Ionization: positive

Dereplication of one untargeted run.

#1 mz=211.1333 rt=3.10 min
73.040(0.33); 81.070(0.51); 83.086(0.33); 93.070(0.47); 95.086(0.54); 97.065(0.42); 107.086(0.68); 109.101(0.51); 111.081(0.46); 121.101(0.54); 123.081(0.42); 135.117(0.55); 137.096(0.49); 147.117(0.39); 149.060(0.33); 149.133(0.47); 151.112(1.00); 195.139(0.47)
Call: Composition C12H19O3+; not identified further.
Fragment ions: 151.112 = C10H15O+; 149.133 = C11H17+; 149.060 = C9H9O2+; 147.117 = C11H15+; 137.096 = C9H13O+; 135.117 = C10H15+; 123.081 = C8H11O+; 121.101 = C9H13+; 111.081 = C7H11O+; 109.101 = C8H13+; 107.086 = C8H11+; 97.065 = C6H9O+; 95.086 = C7H11+; 93.070 = C7H9+; 83.086 = C6H11+; 81.070 = C6H9+

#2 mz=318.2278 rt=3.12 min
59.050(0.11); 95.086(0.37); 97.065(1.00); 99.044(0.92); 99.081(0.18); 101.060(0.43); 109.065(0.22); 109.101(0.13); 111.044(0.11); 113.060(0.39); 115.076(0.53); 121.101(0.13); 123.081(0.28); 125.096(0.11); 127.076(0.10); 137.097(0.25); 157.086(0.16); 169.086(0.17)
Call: Ion formula probably C16H32NO5+.
Fragment ions: 169.086 = C9H13O3+; 157.086 = C8H13O3+; 137.097 = C9H13O+; 127.076 = C7H11O2+; 125.096 = C8H13O+; 123.081 = C8H11O+; 121.101 = C9H13+; 115.076 = C6H11O2+; 113.060 = C6H9O2+; 111.044 = C6H7O2+; 109.101 = C8H13+; 109.065 = C7H9O+; 101.060 = C5H9O2+; 99.081 = C6H11O+; 99.044 = C5H7O2+; 97.065 = C6H9O+; 95.086 = C7H11+; 59.050 = C3H7O+

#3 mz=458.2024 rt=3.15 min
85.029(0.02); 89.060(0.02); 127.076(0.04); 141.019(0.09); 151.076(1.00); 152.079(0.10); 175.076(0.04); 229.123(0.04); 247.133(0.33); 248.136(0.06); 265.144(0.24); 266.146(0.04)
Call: Ion C21H32NO10+, likely [M+NH4]+ of C21H28O10; structure open. Likely class: Organooxygen compounds.
Ranked candidates for C21H28O10 [M+NH4]+: gamma-CEHC glucuronide, Cc1c(OC2OC(C(=O)O)C(O)C(O)C2O)cc2c(c1C)OC(C)(CCC(=O)O)CC2: 0.45; something else: 0.55
Fragment ions: 265.144 = C15H21O4+; 247.133 = C15H19O3+; 175.076 = C11H11O2+; 151.076 = C9H11O2+; 141.019 = C6H5O4+

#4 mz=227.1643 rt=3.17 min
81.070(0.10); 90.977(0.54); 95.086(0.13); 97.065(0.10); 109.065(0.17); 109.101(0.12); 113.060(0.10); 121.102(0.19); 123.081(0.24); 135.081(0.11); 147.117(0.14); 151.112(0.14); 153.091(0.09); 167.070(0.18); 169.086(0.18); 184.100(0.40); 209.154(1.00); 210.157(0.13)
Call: Ion C13H23O3+, likely [M+H]+ of C13H22O3; structure open.
Fragment ions: 209.154 = C13H21O2+; 169.086 = C9H13O3+; 153.091 = C9H13O2+; 151.112 = C10H15O+; 147.117 = C11H15+; 123.081 = C8H11O+; 121.102 = C9H13+; 113.060 = C6H9O2+; 109.101 = C8H13+; 109.065 = C7H9O+; 97.065 = C6H9O+; 95.086 = C7H11+; 81.070 = C6H9+

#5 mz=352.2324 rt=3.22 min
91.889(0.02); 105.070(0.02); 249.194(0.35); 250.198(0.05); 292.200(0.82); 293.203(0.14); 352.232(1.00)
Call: No confident match or formula.

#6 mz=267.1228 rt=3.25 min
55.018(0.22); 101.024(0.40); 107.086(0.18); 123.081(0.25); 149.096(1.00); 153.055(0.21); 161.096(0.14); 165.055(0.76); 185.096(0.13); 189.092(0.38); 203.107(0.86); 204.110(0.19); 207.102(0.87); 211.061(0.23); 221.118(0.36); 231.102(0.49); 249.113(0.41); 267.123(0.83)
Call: Ion formula probably C14H19O5+.
Fragment ions: 267.123 = C14H19O5+ (precursor); 249.113 = C14H17O4+; 231.102 = C14H15O3+; 221.118 = C13H17O3+; 211.061 = C10H11O5+; 207.102 = C12H15O3+; 203.107 = C13H15O2+; 189.092 = C12H13O2+; 185.096 = C13H13O+; 165.055 = C9H9O3+; 161.096 = C11H13O+; 153.055 = C8H9O3+; 149.096 = C10H13O+; 123.081 = C8H11O+; 107.086 = C8H11+; 101.024 = C4H5O3+; 55.018 = C3H3O+

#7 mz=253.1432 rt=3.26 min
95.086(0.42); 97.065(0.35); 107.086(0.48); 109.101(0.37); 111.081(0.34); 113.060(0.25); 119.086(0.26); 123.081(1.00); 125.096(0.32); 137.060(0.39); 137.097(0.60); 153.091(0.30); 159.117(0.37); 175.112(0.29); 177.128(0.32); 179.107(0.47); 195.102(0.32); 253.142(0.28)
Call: Composition C14H21O4+; not identified further.
Fragment ions: 253.142 = C14H21O4+ (precursor); 195.102 = C11H15O3+; 179.107 = C11H15O2+; 177.128 = C12H17O+; 175.112 = C12H15O+; 159.117 = C12H15+; 153.091 = C9H13O2+; 137.097 = C9H13O+; 137.060 = C8H9O2+; 125.096 = C8H13O+; 123.081 = C8H11O+; 119.086 = C9H11+; 113.060 = C6H9O2+; 111.081 = C7H11O+; 109.101 = C8H13+; 107.086 = C8H11+; 97.065 = C6H9O+; 95.086 = C7H11+

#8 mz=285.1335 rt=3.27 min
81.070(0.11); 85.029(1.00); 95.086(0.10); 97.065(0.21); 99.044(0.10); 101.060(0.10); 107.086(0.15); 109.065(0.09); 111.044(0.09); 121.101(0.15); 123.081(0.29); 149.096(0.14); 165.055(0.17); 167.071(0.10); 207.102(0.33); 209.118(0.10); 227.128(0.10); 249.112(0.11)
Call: Ion C14H21O6+, likely [M+H]+ of C14H20O6; structure open.
Fragment ions: 249.112 = C14H17O4+; 227.128 = C12H19O4+; 209.118 = C12H17O3+; 207.102 = C12H15O3+; 167.071 = C9H11O3+; 165.055 = C9H9O3+; 149.096 = C10H13O+; 123.081 = C8H11O+; 121.101 = C9H13+; 111.044 = C6H7O2+; 109.065 = C7H9O+; 107.086 = C8H11+; 101.060 = C5H9O2+; 99.044 = C5H7O2+; 97.065 = C6H9O+; 95.086 = C7H11+; 85.029 = C4H5O2+; 81.070 = C6H9+

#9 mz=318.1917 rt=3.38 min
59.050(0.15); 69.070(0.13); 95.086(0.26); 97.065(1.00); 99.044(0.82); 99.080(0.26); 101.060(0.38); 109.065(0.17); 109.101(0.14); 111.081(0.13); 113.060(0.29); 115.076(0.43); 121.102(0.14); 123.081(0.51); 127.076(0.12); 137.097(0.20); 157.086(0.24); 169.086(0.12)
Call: Composition C15H28NO6+; not identified further.
Fragment ions: 169.086 = C9H13O3+; 157.086 = C8H13O3+; 137.097 = C9H13O+; 127.076 = C7H11O2+; 123.081 = C8H11O+; 121.102 = C9H13+; 115.076 = C6H11O2+; 113.060 = C6H9O2+; 111.081 = C7H11O+; 109.101 = C8H13+; 109.065 = C7H9O+; 101.060 = C5H9O2+; 99.080 = C6H11O+; 99.044 = C5H7O2+; 97.065 = C6H9O+; 95.086 = C7H11+; 69.070 = C5H9+; 59.050 = C3H7O+

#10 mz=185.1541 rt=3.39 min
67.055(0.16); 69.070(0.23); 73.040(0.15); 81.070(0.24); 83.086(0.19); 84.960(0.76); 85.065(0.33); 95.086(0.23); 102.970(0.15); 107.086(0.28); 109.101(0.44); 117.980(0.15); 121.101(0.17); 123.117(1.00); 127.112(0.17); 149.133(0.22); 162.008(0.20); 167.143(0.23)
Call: Ion C11H21O2+, likely [M+H]+ of C11H20O2; structure open.
Ranked candidates for C11H20O2 [M+H]+: undecane-2,9-dione, CCC(=O)CCCCCCC(C)=O: 0.10; CCC(=O)C1(C)CC(O)CC1(C)C: 0.04; something else: 0.86
Fragment ions: 167.143 = C11H19O+; 149.133 = C11H17+; 127.112 = C8H15O+; 123.117 = C9H15+; 121.101 = C9H13+; 109.101 = C8H13+; 107.086 = C8H11+; 95.086 = C7H11+; 85.065 = C5H9O+; 83.086 = C6H11+; 81.070 = C6H9+; 69.070 = C5H9+; 67.055 = C5H7+

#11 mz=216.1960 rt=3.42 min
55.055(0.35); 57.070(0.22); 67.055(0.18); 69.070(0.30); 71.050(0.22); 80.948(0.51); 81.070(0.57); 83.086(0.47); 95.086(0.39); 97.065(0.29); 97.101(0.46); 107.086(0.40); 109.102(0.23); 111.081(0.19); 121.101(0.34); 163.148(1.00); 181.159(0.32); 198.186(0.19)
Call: Ion C12H26NO2+, likely [M+NH4]+ of C12H22O2; structure open.
Fragment ions: 198.186 = C12H24NO+; 181.159 = C12H21O+; 163.148 = C12H19+; 121.101 = C9H13+; 111.081 = C7H11O+; 109.102 = C8H13+; 107.086 = C8H11+; 97.101 = C7H13+; 97.065 = C6H9O+; 95.086 = C7H11+; 83.086 = C6H11+; 81.070 = C6H9+; 71.050 = C4H7O+; 69.070 = C5H9+; 67.055 = C5H7+; 57.070 = C4H9+; 55.055 = C4H7+

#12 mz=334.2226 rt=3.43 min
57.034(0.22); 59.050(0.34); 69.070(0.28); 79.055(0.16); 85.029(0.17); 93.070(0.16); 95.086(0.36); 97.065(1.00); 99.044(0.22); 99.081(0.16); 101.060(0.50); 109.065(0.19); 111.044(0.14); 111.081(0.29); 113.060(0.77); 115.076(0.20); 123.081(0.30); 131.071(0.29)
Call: Ion C16H32NO6+, likely [M+NH4]+ of C16H28O6; structure open.
Fragment ions: 131.071 = C6H11O3+; 123.081 = C8H11O+; 115.076 = C6H11O2+; 113.060 = C6H9O2+; 111.081 = C7H11O+; 111.044 = C6H7O2+; 109.065 = C7H9O+; 101.060 = C5H9O2+; 99.081 = C6H11O+; 99.044 = C5H7O2+; 97.065 = C6H9O+; 95.086 = C7H11+; 93.070 = C7H9+; 85.029 = C4H5O2+; 79.055 = C6H7+; 69.070 = C5H9+; 59.050 = C3H7O+; 57.034 = C3H5O+
